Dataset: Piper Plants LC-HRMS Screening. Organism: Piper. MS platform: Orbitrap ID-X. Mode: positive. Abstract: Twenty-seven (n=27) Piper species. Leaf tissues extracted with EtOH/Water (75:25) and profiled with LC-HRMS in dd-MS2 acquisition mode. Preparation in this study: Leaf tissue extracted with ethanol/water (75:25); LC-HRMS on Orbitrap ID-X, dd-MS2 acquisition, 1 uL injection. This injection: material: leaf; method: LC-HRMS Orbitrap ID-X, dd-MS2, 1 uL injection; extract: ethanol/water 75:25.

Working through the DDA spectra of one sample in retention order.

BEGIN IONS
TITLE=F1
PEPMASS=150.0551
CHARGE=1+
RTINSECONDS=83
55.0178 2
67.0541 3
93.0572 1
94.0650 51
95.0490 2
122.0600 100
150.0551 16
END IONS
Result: Composition C8H8NO2+; not identified further. Confidence 1.00.
Annotated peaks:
  94.0650 C6H8N+ (loss of C2O2)
  122.0600 C7H8NO+ (loss of CO)
  150.0551 precursor

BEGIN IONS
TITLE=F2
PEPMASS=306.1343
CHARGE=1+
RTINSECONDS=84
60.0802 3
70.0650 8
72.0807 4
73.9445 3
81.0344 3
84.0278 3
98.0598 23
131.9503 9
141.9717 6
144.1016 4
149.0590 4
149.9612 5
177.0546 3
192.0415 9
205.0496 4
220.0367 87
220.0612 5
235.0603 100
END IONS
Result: Composition C16H20NO5+; not identified further. Confidence 1.00.
Annotated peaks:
  70.0650 C4H8N+
  98.0598 C5H8NO+
  144.1016 C7H14NO2+
  149.0590 C9H9O2+
  205.0496 C11H9O4+
  220.0367 C11H8O5+•
  220.0612 C11H10NO4+ (loss of C5H10O)
  235.0603 C12H11O5+ (loss of C4H9N)

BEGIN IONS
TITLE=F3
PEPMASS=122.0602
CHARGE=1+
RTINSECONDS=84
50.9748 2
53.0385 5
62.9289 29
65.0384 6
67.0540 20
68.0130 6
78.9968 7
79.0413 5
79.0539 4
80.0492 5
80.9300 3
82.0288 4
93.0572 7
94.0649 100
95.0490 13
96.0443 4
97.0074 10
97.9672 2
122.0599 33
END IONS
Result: Composition C7H8NO+; not identified further. Confidence 1.00.
Annotated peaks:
  53.0385 C4H5+ (loss of C3H3NO)
  65.0384 C5H5+ (loss of C2H3NO)
  67.0540 C5H7+ (loss of C2HNO)
  68.0130 C3H2NO+ (loss of C4H6)
  79.0539 C6H7+ (loss of HNCO)
  80.0492 C5H6N+ (loss of C2H2O)
  94.0649 C6H8N+ (loss of CO)
  95.0490 C6H7O+ (loss of HCN)
  96.0443 C5H6NO+ (loss of C2H2)
  122.0599 precursor

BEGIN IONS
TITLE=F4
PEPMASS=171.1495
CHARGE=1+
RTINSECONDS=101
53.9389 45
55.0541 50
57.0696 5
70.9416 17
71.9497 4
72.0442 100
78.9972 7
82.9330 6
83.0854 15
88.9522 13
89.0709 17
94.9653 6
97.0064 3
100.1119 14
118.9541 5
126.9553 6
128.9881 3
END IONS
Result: Likely formula C9H18N2O ([M+H]+, ion C9H19N2O+). Confidence 0.98.
Annotated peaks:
  55.0541 C4H7+
  57.0696 C4H9+
  72.0442 C3H6NO+ (loss of C6H13N)
  83.0854 C6H11+ (loss of C3H8N2O)
  89.0709 C3H9N2O+ (loss of C6H10)
  100.1119 C6H14N+ (loss of C3H5NO)
Possible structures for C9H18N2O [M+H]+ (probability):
  3-Cyclohexyl-1,1-dimethylurea, CN(C)C(=O)NC1CCCCC1: 0.31
  none of these: 0.69

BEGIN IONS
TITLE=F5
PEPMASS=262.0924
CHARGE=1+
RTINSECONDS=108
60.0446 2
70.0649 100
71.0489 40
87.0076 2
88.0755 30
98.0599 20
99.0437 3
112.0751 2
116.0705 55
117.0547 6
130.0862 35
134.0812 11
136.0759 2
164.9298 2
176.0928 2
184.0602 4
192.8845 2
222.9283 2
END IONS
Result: Composition C10H16NO7+; not identified further. Confidence 0.99.
Annotated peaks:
  70.0649 C4H8N+
  71.0489 C4H7O+
  88.0755 C4H10NO+
  98.0599 C5H8NO+
  116.0705 C5H10NO2+
  117.0547 C5H9O3+
  130.0862 C6H12NO2+
  134.0812 C5H12NO3+

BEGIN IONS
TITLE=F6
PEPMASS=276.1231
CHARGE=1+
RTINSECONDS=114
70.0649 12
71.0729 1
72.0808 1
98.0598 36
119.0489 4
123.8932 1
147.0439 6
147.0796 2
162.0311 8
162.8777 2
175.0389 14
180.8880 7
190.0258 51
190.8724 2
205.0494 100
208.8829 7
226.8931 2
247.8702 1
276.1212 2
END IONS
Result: Likely formula C15H17NO4 ([M+H]+, ion C15H18NO4+). Confidence 0.99.
Annotated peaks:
  70.0649 C4H8N+
  98.0598 C5H8NO+
  147.0439 C9H7O2+
  175.0389 C10H7O3+
  190.0258 C10H6O4+•
  205.0494 C11H9O4+ (loss of C4H9N)
  276.1212 precursor
Possible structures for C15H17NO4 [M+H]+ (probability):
  COc1cc2c(cc1C=CC(=O)N1CCCC1)OCO2: 0.49
  COc1cc(C=CC(=O)N2CCCC2)cc2c1OCO2: 0.05
  none of these: 0.46

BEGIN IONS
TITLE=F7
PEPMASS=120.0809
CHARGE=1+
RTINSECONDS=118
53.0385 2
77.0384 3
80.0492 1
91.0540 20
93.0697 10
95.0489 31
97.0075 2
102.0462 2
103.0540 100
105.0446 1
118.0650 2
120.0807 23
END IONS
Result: Composition C8H10N+; not identified further. Confidence 1.00.
Annotated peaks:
  91.0540 C7H7+ (loss of CH3N)
  93.0697 C7H9+ (loss of HCN)
  103.0540 C8H7+ (loss of NH3)
  120.0807 precursor

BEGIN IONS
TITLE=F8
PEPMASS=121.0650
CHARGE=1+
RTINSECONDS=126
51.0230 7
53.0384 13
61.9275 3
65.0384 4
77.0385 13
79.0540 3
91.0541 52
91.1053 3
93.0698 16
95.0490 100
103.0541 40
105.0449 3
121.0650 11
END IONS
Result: Composition C8H9O+; not identified further. Confidence 1.00.
Annotated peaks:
  51.0230 C4H3+ (loss of C4H6O)
  53.0384 C4H5+ (loss of C4H4O)
  65.0384 C5H5+ (loss of C3H4O)
  77.0385 C6H5+ (loss of C2H4O)
  91.0541 C7H7+ (loss of CH2O)
  93.0698 C7H9+ (loss of CO)
  95.0490 C6H7O+ (loss of C2H2)
  103.0541 C8H7+ (loss of H2O)
  121.0650 precursor

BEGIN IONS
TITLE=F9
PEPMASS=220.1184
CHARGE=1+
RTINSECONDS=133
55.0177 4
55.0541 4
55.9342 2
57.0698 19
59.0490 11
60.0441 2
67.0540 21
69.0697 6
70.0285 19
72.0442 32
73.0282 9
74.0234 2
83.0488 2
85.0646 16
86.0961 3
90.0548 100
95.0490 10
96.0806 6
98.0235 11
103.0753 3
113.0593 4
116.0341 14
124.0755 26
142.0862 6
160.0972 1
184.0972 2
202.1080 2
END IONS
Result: [M+H]+ of pantothenic acid (C9H17NO5); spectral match. CC(C)(CO)C(O)C(=O)NCCC(=O)O.
Annotated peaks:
  55.0177 C3H3O+
  55.0541 C4H7+
  57.0698 C4H9+
  59.0490 C3H7O+
  60.0441 C2H6NO+
  67.0540 C5H7+
  69.0697 C5H9+
  70.0285 C3H4NO+
  72.0442 C3H6NO+
  73.0282 C3H5O2+
  74.0234 C2H4NO2+
  83.0488 C5H7O+
  85.0646 C5H9O+
  86.0961 C5H12N+
  90.0548 C3H8NO2+
  95.0490 C6H7O+
  96.0806 C6H10N+
  98.0235 C4H4NO2+
  103.0753 C5H11O2+ (*C(O)C(C)(C)CO)
  113.0593 C6H9O2+
  116.0341 C4H6NO3+ (*C(=O)NCCC(=O)O)
  124.0755 C7H10NO+ (loss of C2H8O4)
  142.0862 C7H12NO2+ (loss of C2H6O3)
  184.0972 C9H14NO3+ (loss of 2 H2O)
  202.1080 C9H16NO4+ (loss of H2O)

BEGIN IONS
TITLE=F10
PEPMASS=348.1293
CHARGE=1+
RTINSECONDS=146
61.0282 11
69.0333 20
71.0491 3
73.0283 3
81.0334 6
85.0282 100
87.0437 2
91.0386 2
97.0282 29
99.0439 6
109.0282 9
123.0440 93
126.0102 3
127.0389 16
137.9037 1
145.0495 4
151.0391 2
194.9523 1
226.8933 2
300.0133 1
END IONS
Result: Composition C14H22NO9+; not identified further. Confidence 1.00.
Annotated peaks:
  61.0282 C2H5O2+
  69.0333 C4H5O+
  81.0334 C5H5O+
  85.0282 C4H5O2+
  97.0282 C5H5O2+
  99.0439 C5H7O2+
  109.0282 C6H5O2+
  123.0440 C7H7O2+
  127.0389 C6H7O3+
  145.0495 C6H9O4+

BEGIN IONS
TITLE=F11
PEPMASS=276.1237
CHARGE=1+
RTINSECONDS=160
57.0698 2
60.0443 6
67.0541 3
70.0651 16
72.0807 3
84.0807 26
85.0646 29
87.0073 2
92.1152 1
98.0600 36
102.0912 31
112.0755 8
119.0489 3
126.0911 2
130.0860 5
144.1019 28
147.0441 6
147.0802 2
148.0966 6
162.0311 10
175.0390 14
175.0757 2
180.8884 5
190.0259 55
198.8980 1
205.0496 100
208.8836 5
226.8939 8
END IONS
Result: Likely formula C15H17NO4 ([M+H]+, ion C15H18NO4+). Confidence 0.92.
Annotated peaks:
  60.0443 C2H6NO+
  70.0651 C4H8N+
  84.0807 C5H10N+
  85.0646 C5H9O+
  98.0600 C5H8NO+
  102.0912 C5H12NO+
  112.0755 C6H10NO+
  130.0860 C6H12NO2+
  144.1019 C7H14NO2+
  147.0441 C9H7O2+
  175.0390 C10H7O3+
  190.0259 C10H6O4+•
  205.0496 C11H9O4+ (loss of C4H9N)
Possible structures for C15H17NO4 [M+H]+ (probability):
  COc1cc2c(cc1C=CC(=O)N1CCCC1)OCO2: 0.21
  COc1cc(C=CC(=O)N2CCCC2)cc2c1OCO2: 0.05
  none of these: 0.74

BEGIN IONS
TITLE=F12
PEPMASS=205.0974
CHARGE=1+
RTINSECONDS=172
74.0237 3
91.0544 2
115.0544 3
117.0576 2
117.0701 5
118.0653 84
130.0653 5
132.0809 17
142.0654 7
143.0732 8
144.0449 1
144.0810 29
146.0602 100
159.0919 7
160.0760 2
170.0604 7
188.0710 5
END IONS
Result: Neutral formula C11H12N2O2 ([M+H]+); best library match Tryptophan, SMILES NC(Cc1c[nH]c2ccccc12)C(=O)O.
Annotated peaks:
  74.0237 C2H4NO2+
  91.0544 C7H7+
  115.0544 C9H7+ (loss of C2H6N2O2)
  117.0701 C9H9+ (loss of C2H4N2O2)
  118.0653 C8H8N+ (*c1c[nH]c2ccccc12)
  130.0653 C9H8N+ indolylmethyl (quinolinium)
  132.0809 C9H10N+ (*Cc1c[nH]c2ccccc12)
  142.0654 C10H8N+ (loss of CH5NO2)
  144.0449 C9H6NO+ (loss of C2H7NO)
  144.0810 C10H10N+ (loss of CH3NO2)
  146.0602 C9H8NO+ (loss of C2H5NO)
  159.0919 C10H11N2+ tryptophan immonium
  160.0760 C10H10NO+ (loss of CH3NO)
  170.0604 C11H8NO+ (loss of H2O + NH3)
  188.0710 C11H10NO2+ (loss of NH3)

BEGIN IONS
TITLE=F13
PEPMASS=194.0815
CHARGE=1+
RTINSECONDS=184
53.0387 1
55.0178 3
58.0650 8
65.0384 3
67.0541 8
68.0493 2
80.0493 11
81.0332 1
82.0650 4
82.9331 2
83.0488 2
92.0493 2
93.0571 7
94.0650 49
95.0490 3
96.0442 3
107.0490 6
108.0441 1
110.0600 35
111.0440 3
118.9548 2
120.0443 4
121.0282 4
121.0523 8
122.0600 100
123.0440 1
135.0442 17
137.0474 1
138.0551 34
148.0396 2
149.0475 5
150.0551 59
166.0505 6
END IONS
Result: Composition C10H12NO3+; not identified further. Confidence 0.99.
Annotated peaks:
  58.0650 C3H8N+
  67.0541 C5H7+
  80.0493 C5H6N+
  82.0650 C5H8N+
  94.0650 C6H8N+
  107.0490 C7H7O+ (loss of C3H5NO2)
  110.0600 C6H8NO+ (loss of C4H4O2)
  121.0282 C7H5O2+ (loss of C3H7NO)
  122.0600 C7H8NO+ (loss of C3H4O2)
  135.0442 C8H7O2+ (loss of C2H5NO)
  138.0551 C7H8NO2+ (loss of C3H4O)
  150.0551 C8H8NO2+ (loss of C2H4O)
  166.0505 C8H8NO3+ (loss of C2H4)

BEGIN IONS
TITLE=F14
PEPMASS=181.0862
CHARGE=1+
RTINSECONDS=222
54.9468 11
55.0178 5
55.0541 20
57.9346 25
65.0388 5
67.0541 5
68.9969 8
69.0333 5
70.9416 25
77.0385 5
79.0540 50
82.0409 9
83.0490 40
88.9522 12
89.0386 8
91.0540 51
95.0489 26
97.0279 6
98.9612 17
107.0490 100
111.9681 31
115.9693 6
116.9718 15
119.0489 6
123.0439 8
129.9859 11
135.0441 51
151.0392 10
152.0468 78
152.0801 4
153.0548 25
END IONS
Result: Likely formula C10H12O3 ([M+H]+, ion C10H13O3+). Confidence 0.95.
Annotated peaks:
  55.0178 C3H3O+
  55.0541 C4H7+
  65.0388 C5H5+
  67.0541 C5H7+
  68.9969 C3HO2+
  69.0333 C4H5O+
  77.0385 C6H5+
  79.0540 C6H7+
  83.0490 C5H7O+ (loss of C5H6O2)
  89.0386 C7H5+ (loss of C3H8O3)
  91.0540 C7H7+ (loss of C3H6O3)
  95.0489 C6H7O+ (loss of C4H6O2)
  97.0279 C5H5O2+ (loss of C5H8O)
  107.0490 C7H7O+ (loss of C3H6O2)
  119.0489 C8H7O+ (loss of C2H6O2)
  123.0439 C7H7O2+ (loss of C3H6O)
  135.0441 C8H7O2+ (loss of C2H6O)
  151.0392 C8H7O3+ (loss of C2H6)
  152.0468 C8H8O3+•
  153.0548 C8H9O3+ (loss of C2H4)

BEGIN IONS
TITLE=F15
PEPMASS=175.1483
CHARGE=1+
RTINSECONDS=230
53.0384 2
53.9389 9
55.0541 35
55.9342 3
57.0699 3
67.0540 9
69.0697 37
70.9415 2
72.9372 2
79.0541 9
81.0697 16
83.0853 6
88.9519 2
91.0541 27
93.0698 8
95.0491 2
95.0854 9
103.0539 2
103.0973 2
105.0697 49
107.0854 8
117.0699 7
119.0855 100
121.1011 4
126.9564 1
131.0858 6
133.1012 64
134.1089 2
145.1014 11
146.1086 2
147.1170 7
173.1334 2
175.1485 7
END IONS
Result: Composition C13H19+; not identified further. Confidence 1.00.
Annotated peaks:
  55.0541 C4H7+
  67.0540 C5H7+
  69.0697 C5H9+
  79.0541 C6H7+ (loss of C7H12)
  81.0697 C6H9+ (loss of C7H10)
  83.0853 C6H11+ (loss of C7H8)
  91.0541 C7H7+ (loss of C6H12)
  93.0698 C7H9+ (loss of C6H10)
  95.0854 C7H11+ (loss of C6H8)
  105.0697 C8H9+ (loss of C5H10)
  107.0854 C8H11+ (loss of C5H8)
  117.0699 C9H9+ (loss of C4H10)
  119.0855 C9H11+ (loss of C4H8)
  131.0858 C10H11+ (loss of C3H8)
  133.1012 C10H13+ (loss of C3H6)
  145.1014 C11H13+ (loss of C2H6)
  147.1170 C11H15+ (loss of C2H4)
  175.1485 precursor
Possible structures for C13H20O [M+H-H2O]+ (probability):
  2,5,5-trimethyl-1,3,6,7-tetrahydronaphthalen-2-ol, CC1(O)CC=C2C(=CCCC2(C)C)C1: 0.12
  CC1=CC2=CC(O)CC(C)(C)C2CC1 (in silico): 0.03
  none of these: 0.85

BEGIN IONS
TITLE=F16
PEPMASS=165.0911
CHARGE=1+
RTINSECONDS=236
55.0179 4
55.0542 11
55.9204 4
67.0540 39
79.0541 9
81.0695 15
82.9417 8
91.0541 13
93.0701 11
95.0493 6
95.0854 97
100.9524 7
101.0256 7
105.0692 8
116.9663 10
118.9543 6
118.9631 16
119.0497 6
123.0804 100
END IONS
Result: Composition C10H13O2+; not identified further. Confidence 0.99.
Annotated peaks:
  55.0179 C3H3O+
  55.0542 C4H7+
  67.0540 C5H7+ (loss of C5H6O2)
  79.0541 C6H7+ (loss of C4H6O2)
  81.0695 C6H9+ (loss of C4H4O2)
  91.0541 C7H7+ (loss of C3H6O2)
  93.0701 C7H9+ (loss of C3H4O2)
  95.0493 C6H7O+ (loss of C4H6O)
  95.0854 C7H11+ (loss of C3H2O2)
  105.0692 C8H9+ (loss of C2H4O2)
  119.0497 C8H7O+ (loss of C2H6O)
  123.0804 C8H11O+ (loss of C2H2O)

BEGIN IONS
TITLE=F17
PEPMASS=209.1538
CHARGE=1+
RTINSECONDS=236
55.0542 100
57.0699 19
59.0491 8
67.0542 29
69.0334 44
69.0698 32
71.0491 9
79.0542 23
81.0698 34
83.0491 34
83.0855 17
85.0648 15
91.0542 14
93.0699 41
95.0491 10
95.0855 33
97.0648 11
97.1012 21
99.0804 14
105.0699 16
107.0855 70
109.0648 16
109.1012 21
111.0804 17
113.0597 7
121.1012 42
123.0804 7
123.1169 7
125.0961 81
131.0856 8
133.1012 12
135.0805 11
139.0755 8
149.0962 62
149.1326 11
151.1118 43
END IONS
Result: Composition C13H21O2+; not identified further. Confidence 1.00.
Annotated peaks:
  55.0542 C4H7+
  57.0699 C4H9+
  59.0491 C3H7O+
  67.0542 C5H7+
  69.0334 C4H5O+
  69.0698 C5H9+
  71.0491 C4H7O+
  79.0542 C6H7+
  81.0698 C6H9+
  83.0491 C5H7O+
  83.0855 C6H11+
  85.0648 C5H9O+
  91.0542 C7H7+
  93.0699 C7H9+
  95.0491 C6H7O+
  95.0855 C7H11+
  97.0648 C6H9O+
  97.1012 C7H13+
  99.0804 C6H11O+
  105.0699 C8H9+
  107.0855 C8H11+
  109.0648 C7H9O+
  109.1012 C8H13+
  111.0804 C7H11O+ (loss of C6H10O)
  113.0597 C6H9O2+ (loss of C7H12)
  121.1012 C9H13+ (loss of C4H8O2)
  123.0804 C8H11O+ (loss of C5H10O)
  123.1169 C9H15+ (loss of C4H6O2)
  125.0961 C8H13O+ (loss of C5H8O)
  131.0856 C10H11+ (loss of C3H10O2)
  133.1012 C10H13+ (loss of C3H8O2)
  135.0805 C9H11O+ (loss of C4H10O)
  139.0755 C8H11O2+ (loss of C5H10)
  149.0962 C10H13O+ (loss of C3H8O)
  149.1326 C11H17+ (loss of C2H4O2)
  151.1118 C10H15O+ (loss of C3H6O)

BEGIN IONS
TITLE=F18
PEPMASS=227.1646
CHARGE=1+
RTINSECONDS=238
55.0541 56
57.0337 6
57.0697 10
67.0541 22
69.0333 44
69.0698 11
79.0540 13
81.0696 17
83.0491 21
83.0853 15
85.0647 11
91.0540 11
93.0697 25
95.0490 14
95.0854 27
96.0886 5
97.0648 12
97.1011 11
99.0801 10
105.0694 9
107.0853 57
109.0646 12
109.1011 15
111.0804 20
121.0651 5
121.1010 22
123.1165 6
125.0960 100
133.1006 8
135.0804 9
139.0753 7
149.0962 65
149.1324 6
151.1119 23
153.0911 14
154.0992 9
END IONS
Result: Composition C13H23O3+; not identified further. Confidence 1.00.
Annotated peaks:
  55.0541 C4H7+
  57.0337 C3H5O+
  57.0697 C4H9+
  67.0541 C5H7+
  69.0333 C4H5O+
  69.0698 C5H9+
  79.0540 C6H7+
  81.0696 C6H9+
  83.0491 C5H7O+
  83.0853 C6H11+
  85.0647 C5H9O+
  91.0540 C7H7+
  93.0697 C7H9+
  95.0490 C6H7O+
  95.0854 C7H11+
  97.0648 C6H9O+
  97.1011 C7H13+
  99.0801 C6H11O+
  105.0694 C8H9+
  107.0853 C8H11+
  109.0646 C7H9O+
  109.1011 C8H13+
  111.0804 C7H11O+
  121.0651 C8H9O+
  121.1010 C9H13+
  123.1165 C9H15+
  125.0960 C8H13O+
  133.1006 C10H13+ (loss of C3H10O3)
  139.0753 C8H11O2+ (loss of C5H12O)
  149.0962 C10H13O+ (loss of C3H10O2)
  149.1324 C11H17+ (loss of C2H6O3)
  151.1119 C10H15O+ (loss of C3H8O2)
  153.0911 C9H13O2+ (loss of C4H10O)
